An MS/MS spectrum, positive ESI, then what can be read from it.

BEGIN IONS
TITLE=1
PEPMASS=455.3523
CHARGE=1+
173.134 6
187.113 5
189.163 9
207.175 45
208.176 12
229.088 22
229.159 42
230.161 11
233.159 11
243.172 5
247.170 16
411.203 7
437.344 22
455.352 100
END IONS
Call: Composition C30H47O3+; not identified further. Class: Prenol lipids. RT 8.7 min.
Annotated peaks: 187.113 C13H15O+; 189.163 C14H21+; 207.175 C14H23O+; 229.159 C16H21O+; 247.170 C16H23O2+; 455.352 C30H47O3+ precursor

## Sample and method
Source: Citrus sinensis
MS platform: maXis 4G
Preparation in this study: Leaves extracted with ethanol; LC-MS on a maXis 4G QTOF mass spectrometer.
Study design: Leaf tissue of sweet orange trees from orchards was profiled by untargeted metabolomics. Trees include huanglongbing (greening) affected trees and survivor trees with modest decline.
Method: maXis 4G LC-MS
Extract: ethanol
Material: leaf
Data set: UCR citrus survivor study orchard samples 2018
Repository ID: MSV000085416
